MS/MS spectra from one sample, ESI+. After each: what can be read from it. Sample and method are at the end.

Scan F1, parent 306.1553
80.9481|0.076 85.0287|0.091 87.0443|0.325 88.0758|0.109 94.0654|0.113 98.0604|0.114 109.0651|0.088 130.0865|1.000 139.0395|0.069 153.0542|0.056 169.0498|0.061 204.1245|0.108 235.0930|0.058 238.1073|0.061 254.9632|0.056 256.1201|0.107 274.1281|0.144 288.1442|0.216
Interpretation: The ion is C13H24NO7+. Elutes at 42 s.
Peaks:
- 85.0287 C4H5O2+
- 87.0443 C4H7O2+
- 88.0758 C4H10NO+
- 94.0654 C6H8N+
- 98.0604 C5H8NO+
- 109.0651 C7H9O+ loss of C6H15NO6
- 130.0865 C6H12NO2+ loss of C7H12O5
- 139.0395 C7H7O3+ loss of C6H17NO4
- 153.0542 C8H9O3+ loss of C5H15NO4
- 238.1073 C12H16NO4+ loss of CH8O3
- 274.1281 C12H20NO6+ loss of CH4O
- 288.1442 C13H22NO6+ loss of H2O

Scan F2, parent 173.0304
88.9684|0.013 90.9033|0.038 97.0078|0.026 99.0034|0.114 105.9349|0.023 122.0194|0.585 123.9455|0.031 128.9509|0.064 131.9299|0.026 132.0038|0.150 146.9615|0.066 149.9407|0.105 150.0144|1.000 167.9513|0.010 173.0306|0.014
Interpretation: No annotation. Elutes at 44 s.

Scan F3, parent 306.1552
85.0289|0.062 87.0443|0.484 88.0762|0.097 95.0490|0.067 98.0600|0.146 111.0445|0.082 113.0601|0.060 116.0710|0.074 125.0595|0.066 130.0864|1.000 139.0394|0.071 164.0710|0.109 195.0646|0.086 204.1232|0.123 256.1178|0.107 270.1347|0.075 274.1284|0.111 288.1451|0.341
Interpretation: The ion is C13H24NO7+. Elutes at 62 s.
Peaks:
- 85.0289 C4H5O2+
- 87.0443 C4H7O2+
- 88.0762 C4H10NO+
- 95.0490 C6H7O+
- 98.0600 C5H8NO+
- 111.0445 C6H7O2+ loss of C7H17NO5
- 113.0601 C6H9O2+ loss of C7H15NO5
- 116.0710 C5H10NO2+ loss of C8H14O5
- 125.0595 C7H9O2+ loss of C6H15NO5
- 130.0864 C6H12NO2+ loss of C7H12O5
- 139.0394 C7H7O3+ loss of C6H17NO4
- 164.0710 C9H10NO2+ loss of C4H14O5
- 195.0646 C10H11O4+ loss of C3H13NO3
- 204.1232 C9H18NO4+ loss of C4H6O3
- 256.1178 C12H18NO5+ loss of CH6O2
- 270.1347 C13H20NO5+ loss of 2 H2O
- 274.1284 C12H20NO6+ loss of CH4O
- 288.1451 C13H22NO6+ loss of H2O

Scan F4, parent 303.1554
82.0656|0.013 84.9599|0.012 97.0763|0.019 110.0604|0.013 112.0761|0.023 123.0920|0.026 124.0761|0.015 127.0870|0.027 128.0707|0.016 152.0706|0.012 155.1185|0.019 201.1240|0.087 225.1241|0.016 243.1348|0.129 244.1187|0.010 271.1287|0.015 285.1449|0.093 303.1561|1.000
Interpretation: C13H23N2O6+; most likely C13H22N2O6 as [M+H]+. No structure assigned. Elutes at 67 s.
Peaks:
- 82.0656 C5H8N+
- 97.0763 C5H9N2+
- 110.0604 C6H8NO+ loss of C7H15NO5
- 112.0761 C6H10NO+ loss of C7H13NO5
- 123.0920 C7H11N2+ loss of C6H12O6
- 124.0761 C7H10NO+ loss of C6H13NO5
- 127.0870 C6H11N2O+ loss of C7H12O5
- 128.0707 C6H10NO2+ loss of C7H13NO4
- 152.0706 C8H10NO2+ loss of C5H13NO4
- 155.1185 C8H15N2O+ loss of C5H8O5
- 201.1240 C9H17N2O3+ loss of C4H6O3
- 225.1241 C11H17N2O3+ loss of C2H6O3
- 243.1348 C11H19N2O4+ loss of C2H4O2
- 244.1187 C11H18NO5+ loss of C2H5NO
- 271.1287 C12H19N2O5+ loss of CH4O
- 285.1449 C13H21N2O5+ loss of H2O
- 303.1561 precursor

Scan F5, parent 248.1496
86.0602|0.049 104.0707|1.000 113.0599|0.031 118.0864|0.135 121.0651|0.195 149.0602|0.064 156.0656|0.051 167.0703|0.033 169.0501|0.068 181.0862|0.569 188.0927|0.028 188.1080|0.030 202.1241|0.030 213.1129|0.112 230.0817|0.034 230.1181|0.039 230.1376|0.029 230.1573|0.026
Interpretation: The ion is C11H22NO5+. Elutes at 139 s.
Peaks:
- 121.0651 C8H9O+ loss of C3H13NO4
- 149.0602 C9H9O2+ loss of C2H13NO3
- 181.0862 C10H13O3+ loss of CH9NO2
- 213.1129 C11H17O4+ loss of H2O + NH3

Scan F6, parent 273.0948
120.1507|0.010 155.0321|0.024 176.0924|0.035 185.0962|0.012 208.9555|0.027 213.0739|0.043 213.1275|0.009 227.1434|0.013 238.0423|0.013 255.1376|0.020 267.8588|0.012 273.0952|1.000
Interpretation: No confident match or formula. Elutes at 146 s.

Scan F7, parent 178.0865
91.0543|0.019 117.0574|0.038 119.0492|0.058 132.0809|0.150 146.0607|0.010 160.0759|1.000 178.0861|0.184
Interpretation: The ion is C10H12NO2+. Elutes at 147 s.
Peaks:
- 119.0492 C8H7O+ loss of C2H5NO
- 132.0809 C9H10N+ loss of CH2O2
- 160.0759 C10H10NO+ loss of H2O
- 178.0861 precursor

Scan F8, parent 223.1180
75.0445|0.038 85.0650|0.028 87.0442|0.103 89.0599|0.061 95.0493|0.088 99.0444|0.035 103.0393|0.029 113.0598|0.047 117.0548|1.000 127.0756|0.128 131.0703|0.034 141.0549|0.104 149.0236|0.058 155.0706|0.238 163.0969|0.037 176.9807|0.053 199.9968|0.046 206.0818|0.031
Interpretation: C9H19O6+; most likely C9H18O6 as [M+H]+. No structure assigned. Elutes at 170 s.
Peaks:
- 87.0442 C4H7O2+ loss of C5H12O4
- 89.0599 C4H9O2+ loss of C5H10O4
- 95.0493 C6H7O+ loss of C3H12O5
- 113.0598 C6H9O2+ loss of C3H10O4
- 117.0548 C5H9O3+ loss of C4H10O3
- 127.0756 C7H11O2+ loss of C2H8O4
- 141.0549 C7H9O3+ loss of C2H10O3
- 155.0706 C8H11O3+ loss of CH8O3

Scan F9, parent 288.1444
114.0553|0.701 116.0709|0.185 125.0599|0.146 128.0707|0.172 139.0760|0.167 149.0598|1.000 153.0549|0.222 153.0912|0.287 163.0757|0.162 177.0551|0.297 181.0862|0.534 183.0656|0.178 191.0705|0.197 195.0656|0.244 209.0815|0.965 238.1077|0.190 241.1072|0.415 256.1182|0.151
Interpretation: C13H22NO6+; most likely C13H21NO6 as [M+H]+. No structure assigned. Elutes at 178 s.
Peaks:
- 114.0553 C5H8NO2+ loss of C8H14O4
- 116.0709 C5H10NO2+ loss of C8H12O4
- 125.0599 C7H9O2+ loss of C6H13NO4
- 128.0707 C6H10NO2+ loss of C7H12O4
- 139.0760 C8H11O2+ loss of C5H11NO4
- 149.0598 C9H9O2+ loss of C4H13NO4
- 153.0549 C8H9O3+ loss of C5H13NO3
- 153.0912 C9H13O2+ loss of C4H9NO4
- 163.0757 C10H11O2+ loss of C3H11NO4
- 177.0551 C10H9O3+ loss of C3H13NO3
- 181.0862 C10H13O3+ loss of C3H9NO3
- 183.0656 C9H11O4+ loss of C4H11NO2
- 191.0705 C11H11O3+ loss of C2H11NO3
- 195.0656 C10H11O4+ loss of C3H11NO2
- 209.0815 C11H13O4+ loss of C2H9NO2
- 238.1077 C12H16NO4+ loss of CH6O2
- 241.1072 C12H17O5+ loss of CH5NO
- 256.1182 C12H18NO5+ loss of CH4O

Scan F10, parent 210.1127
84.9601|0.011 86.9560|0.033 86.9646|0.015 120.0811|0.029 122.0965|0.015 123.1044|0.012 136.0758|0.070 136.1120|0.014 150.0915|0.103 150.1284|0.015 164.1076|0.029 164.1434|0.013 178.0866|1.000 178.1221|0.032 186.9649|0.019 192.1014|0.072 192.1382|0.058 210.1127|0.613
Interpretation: C11H16NO3+; most likely C11H15NO3 as [M+H]+. No structure assigned. Elutes at 178 s.
Peaks:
- 136.0758 C8H10NO+ loss of C3H6O2
- 150.0915 C9H12NO+ loss of C2H4O2
- 178.0866 C10H12NO2+ loss of CH4O
- 192.1014 C11H14NO2+ loss of H2O
- 210.1127 precursor

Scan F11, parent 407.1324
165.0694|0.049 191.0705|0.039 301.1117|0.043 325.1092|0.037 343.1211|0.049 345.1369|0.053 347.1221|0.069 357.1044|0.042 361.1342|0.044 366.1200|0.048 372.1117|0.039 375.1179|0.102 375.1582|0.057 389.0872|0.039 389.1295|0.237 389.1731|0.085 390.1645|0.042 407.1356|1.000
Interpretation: Unknown. Elutes at 197 s.

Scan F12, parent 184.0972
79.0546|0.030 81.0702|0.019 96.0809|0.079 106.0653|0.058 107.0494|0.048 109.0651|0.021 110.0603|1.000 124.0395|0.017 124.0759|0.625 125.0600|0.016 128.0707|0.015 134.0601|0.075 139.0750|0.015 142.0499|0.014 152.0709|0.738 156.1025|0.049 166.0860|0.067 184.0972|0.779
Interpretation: C9H14NO3+; most likely C9H13NO3 as [M+H]+. No structure assigned. Elutes at 220 s.
Peaks:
- 96.0809 C6H10N+ loss of C3H4O3
- 106.0653 C7H8N+ loss of C2H6O3
- 107.0494 C7H7O+ loss of C2H7NO2
- 110.0603 C6H8NO+ loss of C3H6O2
- 124.0759 C7H10NO+ loss of C2H4O2
- 134.0601 C8H8NO+ loss of CH6O2
- 152.0709 C8H10NO2+ loss of CH4O
- 156.1025 C8H14NO2+ loss of CO
- 166.0860 C9H12NO2+ loss of H2O
- 184.0972 precursor

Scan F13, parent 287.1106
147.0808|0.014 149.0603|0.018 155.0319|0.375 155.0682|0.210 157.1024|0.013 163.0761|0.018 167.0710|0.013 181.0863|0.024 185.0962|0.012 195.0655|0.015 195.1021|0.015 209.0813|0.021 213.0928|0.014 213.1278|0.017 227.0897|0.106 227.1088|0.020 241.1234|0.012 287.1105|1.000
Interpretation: C11H20NaO7+; most likely C11H20O7 as [M+Na]+. No structure assigned. Elutes at 277 s.
Peaks:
- 149.0603 C9H9O2+ loss of C2H11NaO5
- 155.0319 C5H8NaO4+ loss of C6H12O3
- 155.0682 C6H12NaO3+ loss of C5H8O4
- 163.0761 C10H11O2+ loss of CH9NaO5
- 181.0863 C10H13O3+ loss of CH7NaO4
- 195.1021 C11H15O3+ loss of H5NaO4
- 209.0813 C11H13O4+ loss of H7NaO3
- 227.0897 C9H16NaO5+ loss of C2H4O2
- 287.1105 precursor

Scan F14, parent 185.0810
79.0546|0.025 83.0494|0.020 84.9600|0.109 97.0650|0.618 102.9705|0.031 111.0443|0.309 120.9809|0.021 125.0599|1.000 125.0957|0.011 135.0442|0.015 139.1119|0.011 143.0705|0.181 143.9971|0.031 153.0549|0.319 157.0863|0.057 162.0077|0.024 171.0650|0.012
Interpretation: The ion is C9H13O4+. Elutes at 325 s.
Peaks:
- 97.0650 C6H9O+ loss of C3H4O3
- 111.0443 C6H7O2+ loss of C3H6O2
- 125.0599 C7H9O2+ loss of C2H4O2
- 143.0705 C7H11O3+ loss of C2H2O
- 153.0549 C8H9O3+ loss of CH4O
- 157.0863 C8H13O3+ loss of CO

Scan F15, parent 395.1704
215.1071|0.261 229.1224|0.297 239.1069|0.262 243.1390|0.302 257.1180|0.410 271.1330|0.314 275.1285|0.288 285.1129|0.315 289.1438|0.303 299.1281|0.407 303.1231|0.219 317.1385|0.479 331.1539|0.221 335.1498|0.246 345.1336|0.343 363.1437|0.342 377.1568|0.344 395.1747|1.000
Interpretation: Unknown. Elutes at 430 s.

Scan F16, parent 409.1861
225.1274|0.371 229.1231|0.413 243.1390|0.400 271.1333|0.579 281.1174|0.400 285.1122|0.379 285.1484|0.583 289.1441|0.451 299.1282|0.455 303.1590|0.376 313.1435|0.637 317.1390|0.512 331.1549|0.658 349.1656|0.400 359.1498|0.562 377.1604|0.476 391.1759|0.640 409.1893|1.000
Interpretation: No annotation. Elutes at 437 s.

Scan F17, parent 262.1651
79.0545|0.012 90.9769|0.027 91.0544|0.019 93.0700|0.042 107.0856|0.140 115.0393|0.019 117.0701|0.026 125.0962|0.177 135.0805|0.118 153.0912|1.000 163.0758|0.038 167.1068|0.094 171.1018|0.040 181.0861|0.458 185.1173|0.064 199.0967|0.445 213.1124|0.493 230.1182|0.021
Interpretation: C12H24NO5+; most likely C12H20O5 as [M+NH4]+. No structure assigned. Elutes at 437 s.
Peaks:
- 93.0700 C7H9+ loss of C5H15NO5
- 107.0856 C8H11+ loss of C4H13NO5
- 125.0962 C8H13O+ loss of C4H11NO4
- 135.0805 C9H11O+ loss of C3H13NO4
- 153.0912 C9H13O2+ loss of C3H11NO3
- 167.1068 C10H15O2+ loss of C2H9NO3
- 181.0861 C10H13O3+ loss of C2H11NO2
- 185.1173 C10H17O3+ loss of C2H7NO2
- 199.0967 C10H15O4+ loss of C2H9NO
- 213.1124 C11H17O4+ loss of CH7NO
Possible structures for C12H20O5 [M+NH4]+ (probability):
- dimethyl 4-oxodecanedioate, COC(=O)CCCCCC(=O)CCC(=O)OC 0.42
- dimethyl 5-oxodecanedioate, COC(=O)CCCCC(=O)CCCC(=O)OC 0.04
- none of these 0.54

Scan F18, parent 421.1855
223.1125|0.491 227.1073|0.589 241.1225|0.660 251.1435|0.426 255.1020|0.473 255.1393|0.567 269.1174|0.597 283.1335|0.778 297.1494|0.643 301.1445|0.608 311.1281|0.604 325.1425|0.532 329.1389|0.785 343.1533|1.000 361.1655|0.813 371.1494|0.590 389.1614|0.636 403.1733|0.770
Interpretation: Unknown. Elutes at 467 s.

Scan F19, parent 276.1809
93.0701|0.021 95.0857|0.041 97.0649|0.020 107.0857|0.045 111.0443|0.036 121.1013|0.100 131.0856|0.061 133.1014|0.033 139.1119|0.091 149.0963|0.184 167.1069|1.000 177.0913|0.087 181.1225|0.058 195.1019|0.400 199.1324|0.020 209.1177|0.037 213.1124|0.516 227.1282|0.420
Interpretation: C13H26NO5+; most likely C13H22O5 as [M+NH4]+. No structure assigned. Elutes at 496 s.
Peaks:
- 95.0857 C7H11+ loss of C6H15NO5
- 107.0857 C8H11+ loss of C5H15NO5
- 121.1013 C9H13+ loss of C4H13NO5
- 131.0856 C10H11+ loss of C3H15NO5
- 139.1119 C9H15O+ loss of C4H11NO4
- 149.0963 C10H13O+ loss of C3H13NO4
- 167.1069 C10H15O2+ loss of C3H11NO3
- 177.0913 C11H13O2+ loss of C2H13NO3
- 181.1225 C11H17O2+ loss of C2H9NO3
- 195.1019 C11H15O3+ loss of C2H11NO2
- 213.1124 C11H17O4+ loss of C2H9NO
- 227.1282 C12H19O4+ loss of CH7NO
Possible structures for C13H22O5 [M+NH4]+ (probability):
- dimethyl 4-oxoundecanedioate, COC(=O)CCCCCCC(=O)CCC(=O)OC 0.43
- dimethyl 6-oxoundecanedioate, COC(=O)CCCCC(=O)CCCCC(=O)OC 0.09
- dimethyl 5-oxoundecanedioate, COC(=O)CCCCCC(=O)CCCC(=O)OC 0.06
- dimethyl 2-(4-oxobutyl)heptanedioate, COC(=O)CCCCC(CCCC=O)C(=O)OC 0.06
- none of these 0.36

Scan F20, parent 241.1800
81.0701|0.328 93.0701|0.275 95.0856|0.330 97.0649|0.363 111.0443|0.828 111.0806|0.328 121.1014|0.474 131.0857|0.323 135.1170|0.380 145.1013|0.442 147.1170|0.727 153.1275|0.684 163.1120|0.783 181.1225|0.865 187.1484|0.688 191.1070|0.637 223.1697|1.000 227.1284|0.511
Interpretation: The ion is C14H25O3+. Elutes at 551 s.
Peaks:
- 81.0701 C6H9+ loss of C8H16O3
- 93.0701 C7H9+ loss of C7H16O3
- 95.0856 C7H11+ loss of C7H14O3
- 97.0649 C6H9O+ loss of C8H16O2
- 111.0443 C6H7O2+ loss of C8H18O
- 111.0806 C7H11O+ loss of C7H14O2
- 121.1014 C9H13+ loss of C5H12O3
- 131.0857 C10H11+ loss of C4H14O3
- 135.1170 C10H15+ loss of C4H10O3
- 145.1013 C11H13+ loss of C3H12O3
- 147.1170 C11H15+ loss of C3H10O3
- 153.1275 C10H17O+ loss of C4H8O2
- 163.1120 C11H15O+ loss of C3H10O2
- 181.1225 C11H17O2+ loss of C3H8O
- 187.1484 C14H19+ loss of 3 H2O
- 223.1697 C14H23O2+ loss of H2O

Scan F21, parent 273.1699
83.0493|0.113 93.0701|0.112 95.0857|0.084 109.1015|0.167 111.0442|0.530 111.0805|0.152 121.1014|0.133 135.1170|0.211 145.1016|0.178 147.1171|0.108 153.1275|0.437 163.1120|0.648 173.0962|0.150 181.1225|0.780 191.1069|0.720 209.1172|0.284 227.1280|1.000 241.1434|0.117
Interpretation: C14H25O5+; most likely C14H24O5 as [M+H]+. No structure assigned. Elutes at 551 s.
Peaks:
- 83.0493 C5H7O+ loss of C9H18O4
- 93.0701 C7H9+ loss of C7H16O5
- 95.0857 C7H11+ loss of C7H14O5
- 109.1015 C8H13+ loss of C6H12O5
- 111.0442 C6H7O2+ loss of C8H18O3
- 111.0805 C7H11O+ loss of C7H14O4
- 121.1014 C9H13+ loss of C5H12O5
- 135.1170 C10H15+ loss of C4H10O5
- 145.1016 C11H13+ loss of C3H12O5
- 147.1171 C11H15+ loss of C3H10O5
- 153.1275 C10H17O+ loss of C4H8O4
- 163.1120 C11H15O+ loss of C3H10O4
- 173.0962 C12H13O+ loss of C2H12O4
- 181.1225 C11H17O2+ loss of C3H8O3
- 191.1069 C12H15O2+ loss of C2H10O3
- 209.1172 C12H17O3+ loss of C2H8O2
- 227.1280 C12H19O4+ loss of C2H6O
- 241.1434 C13H21O4+ loss of CH4O

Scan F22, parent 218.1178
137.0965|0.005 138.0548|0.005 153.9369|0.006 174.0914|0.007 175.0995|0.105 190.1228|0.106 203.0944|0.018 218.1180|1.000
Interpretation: The ion is C13H16NO2+. Elutes at 574 s.
Peaks:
- 137.0965 C9H13O+ loss of C4H3NO
- 138.0548 C7H8NO2+ loss of C6H8
- 174.0914 C11H12NO+ loss of C2H4O
- 175.0995 C11H13NO+•
- 190.1228 C12H16NO+ loss of CO
- 203.0944 C12H13NO2+•
- 218.1180 precursor

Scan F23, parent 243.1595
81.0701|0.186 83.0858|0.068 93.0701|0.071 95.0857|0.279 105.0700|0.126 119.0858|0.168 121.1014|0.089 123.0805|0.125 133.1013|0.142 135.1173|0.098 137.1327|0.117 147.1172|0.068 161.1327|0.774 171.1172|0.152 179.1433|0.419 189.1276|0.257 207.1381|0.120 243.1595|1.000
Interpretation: The ion is C13H23O4+. Class: Fatty Acyls. Elutes at 578 s.
Peaks:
- 81.0701 C6H9+ loss of C7H14O4
- 83.0858 C6H11+ loss of C7H12O4
- 93.0701 C7H9+ loss of C6H14O4
- 95.0857 C7H11+ loss of C6H12O4
- 105.0700 C8H9+ loss of C5H14O4
- 119.0858 C9H11+ loss of C4H12O4
- 121.1014 C9H13+ loss of C4H10O4
- 123.0805 C8H11O+ loss of C5H12O3
- 133.1013 C10H13+ loss of C3H10O4
- 135.1173 C10H15+ loss of C3H8O4
- 137.1327 C10H17+ loss of C3H6O4
- 147.1172 C11H15+ loss of C2H8O4
- 161.1327 C12H17+ loss of CH6O4
- 171.1172 C13H15+ loss of H8O4
- 179.1433 C12H19O+ loss of CH2O2 + H2O
- 189.1276 C13H17O+ loss of 3 H2O
- 207.1381 C13H19O2+ loss of 2 H2O
- 243.1595 precursor

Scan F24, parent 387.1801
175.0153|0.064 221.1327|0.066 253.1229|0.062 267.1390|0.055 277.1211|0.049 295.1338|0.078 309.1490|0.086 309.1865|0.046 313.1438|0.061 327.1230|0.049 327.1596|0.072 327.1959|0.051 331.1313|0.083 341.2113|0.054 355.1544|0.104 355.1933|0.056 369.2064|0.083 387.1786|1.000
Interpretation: The ion is C22H27O6+. Elutes at 580 s.
Peaks:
- 221.1327 C17H17+ loss of C5H10O6
- 253.1229 C17H17O2+ loss of C5H10O4
- 267.1390 C18H19O2+ loss of C4H8O4
- 295.1338 C19H19O3+ loss of C3H8O3
- 309.1490 C20H21O3+ loss of C2H6O3
- 313.1438 C19H21O4+ loss of C3H6O2
- 327.1230 C19H19O5+ loss of C3H8O
- 327.1596 C20H23O4+ loss of C2H4O2
- 355.1544 C21H23O5+ loss of CH4O
- 387.1786 precursor

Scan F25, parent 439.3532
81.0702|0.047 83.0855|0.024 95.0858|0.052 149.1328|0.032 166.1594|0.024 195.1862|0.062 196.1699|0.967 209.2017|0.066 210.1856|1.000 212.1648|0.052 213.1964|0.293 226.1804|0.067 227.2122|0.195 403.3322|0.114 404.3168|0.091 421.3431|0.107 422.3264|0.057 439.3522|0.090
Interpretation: The ion is C25H47N2O4+. Elutes at 582 s.
Peaks:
- 81.0702 C6H9+
- 95.0858 C7H11+
- 195.1862 C12H23N2+
- 196.1699 C12H22NO+
- 209.2017 C13H25N2+
- 210.1856 C13H24NO+
- 212.1648 C12H22NO2+
- 213.1964 C12H25N2O+
- 226.1804 C13H24NO2+
- 227.2122 C13H27N2O+
- 403.3322 C25H43N2O2+ loss of 2 H2O
- 404.3168 C25H42NO3+ loss of H2O + NH3
- 421.3431 C25H45N2O3+ loss of H2O
- 422.3264 C25H44NO4+ loss of NH3
- 439.3522 precursor

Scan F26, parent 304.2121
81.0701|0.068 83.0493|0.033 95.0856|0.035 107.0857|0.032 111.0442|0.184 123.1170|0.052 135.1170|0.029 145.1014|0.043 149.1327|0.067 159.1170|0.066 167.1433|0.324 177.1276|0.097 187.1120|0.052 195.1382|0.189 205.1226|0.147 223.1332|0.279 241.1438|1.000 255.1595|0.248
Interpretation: C15H30NO5+; most likely C15H26O5 as [M+NH4]+. No structure assigned. Elutes at 584 s.
Peaks:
- 81.0701 C6H9+
- 111.0442 C6H7O2+ loss of C9H23NO3
- 123.1170 C9H15+ loss of C6H15NO5
- 145.1014 C11H13+ loss of C4H17NO5
- 149.1327 C11H17+ loss of C4H13NO5
- 159.1170 C12H15+ loss of C3H15NO5
- 167.1433 C11H19O+ loss of C4H11NO4
- 177.1276 C12H17O+ loss of C3H13NO4
- 187.1120 C13H15O+ loss of C2H15NO4
- 195.1382 C12H19O2+ loss of C3H11NO3
- 205.1226 C13H17O2+ loss of C2H13NO3
- 223.1332 C13H19O3+ loss of C2H11NO2
- 241.1438 C13H21O4+ loss of C2H9NO
- 255.1595 C14H23O4+ loss of CH7NO

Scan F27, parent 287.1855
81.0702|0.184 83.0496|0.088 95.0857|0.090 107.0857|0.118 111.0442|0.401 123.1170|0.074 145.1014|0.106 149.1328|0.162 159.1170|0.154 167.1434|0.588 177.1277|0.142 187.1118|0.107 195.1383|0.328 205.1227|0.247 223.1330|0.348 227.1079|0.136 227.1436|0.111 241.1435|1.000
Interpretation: C15H27O5+; most likely C15H26O5 as [M+H]+. No structure assigned. Elutes at 585 s.
Peaks:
- 81.0702 C6H9+
- 83.0496 C5H7O+
- 95.0857 C7H11+ loss of C8H16O5
- 107.0857 C8H11+ loss of C7H16O5
- 111.0442 C6H7O2+ loss of C9H20O3
- 123.1170 C9H15+ loss of C6H12O5
- 145.1014 C11H13+ loss of C4H14O5
- 149.1328 C11H17+ loss of C4H10O5
- 159.1170 C12H15+ loss of C3H12O5
- 167.1434 C11H19O+ loss of C4H8O4
- 177.1277 C12H17O+ loss of C3H10O4
- 187.1118 C13H15O+ loss of C2H12O4
- 195.1383 C12H19O2+ loss of C3H8O3
- 205.1227 C13H17O2+ loss of C2H10O3
- 223.1330 C13H19O3+ loss of C2H8O2
- 241.1435 C13H21O4+ loss of C2H6O

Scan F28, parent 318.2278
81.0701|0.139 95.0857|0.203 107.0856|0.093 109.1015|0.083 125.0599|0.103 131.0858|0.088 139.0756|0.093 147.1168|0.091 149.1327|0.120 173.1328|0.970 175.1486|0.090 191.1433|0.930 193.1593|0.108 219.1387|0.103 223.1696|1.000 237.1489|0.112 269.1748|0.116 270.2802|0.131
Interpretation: The ion is C16H32NO5+. Elutes at 585 s.
Peaks:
- 81.0701 C6H9+
- 95.0857 C7H11+
- 107.0856 C8H11+
- 109.1015 C8H13+
- 125.0599 C7H9O2+ loss of C9H23NO3
- 131.0858 C10H11+ loss of C6H21NO5
- 139.0756 C8H11O2+ loss of C8H21NO3
- 147.1168 C11H15+ loss of C5H17NO5
- 149.1327 C11H17+ loss of C5H15NO5
- 173.1328 C13H17+ loss of C3H15NO5
- 175.1486 C13H19+ loss of C3H13NO5
- 191.1433 C13H19O+ loss of C3H13NO4
- 193.1593 C13H21O+ loss of C3H11NO4
- 219.1387 C14H19O2+ loss of C2H13NO3
- 223.1696 C14H23O2+ loss of C2H9NO3
- 237.1489 C14H21O3+ loss of C2H11NO2
- 269.1748 C15H25O4+ loss of CH7NO

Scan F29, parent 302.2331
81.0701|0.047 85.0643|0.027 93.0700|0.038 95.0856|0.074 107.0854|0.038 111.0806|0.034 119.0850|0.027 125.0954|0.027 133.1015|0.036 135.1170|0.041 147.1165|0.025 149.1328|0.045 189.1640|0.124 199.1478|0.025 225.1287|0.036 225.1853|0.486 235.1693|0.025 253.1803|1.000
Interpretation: C16H32NO4+; most likely C16H28O4 as [M+NH4]+. No structure assigned. Elutes at 589 s.
Peaks:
- 81.0701 C6H9+
- 95.0856 C7H11+
- 135.1170 C10H15+ loss of C6H17NO4
- 149.1328 C11H17+ loss of C5H15NO4
- 189.1640 C14H21+ loss of C2H11NO4
- 225.1853 C14H25O2+ loss of C2H7NO2
- 253.1803 C15H25O3+ loss of CH7NO

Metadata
Source given for the study: environmental samples
Mass spectrometer: Q Exactive
Study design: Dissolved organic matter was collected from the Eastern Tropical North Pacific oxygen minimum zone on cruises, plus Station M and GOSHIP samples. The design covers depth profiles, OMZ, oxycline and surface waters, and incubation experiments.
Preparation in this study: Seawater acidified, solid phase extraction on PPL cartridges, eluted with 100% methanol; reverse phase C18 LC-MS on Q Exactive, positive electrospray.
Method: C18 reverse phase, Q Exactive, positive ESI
Setting: Station M
Extract: solid phase extraction (PPL), methanol
Material: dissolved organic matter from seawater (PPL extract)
Data set: Lab ETNP 2017 and 2018
Repository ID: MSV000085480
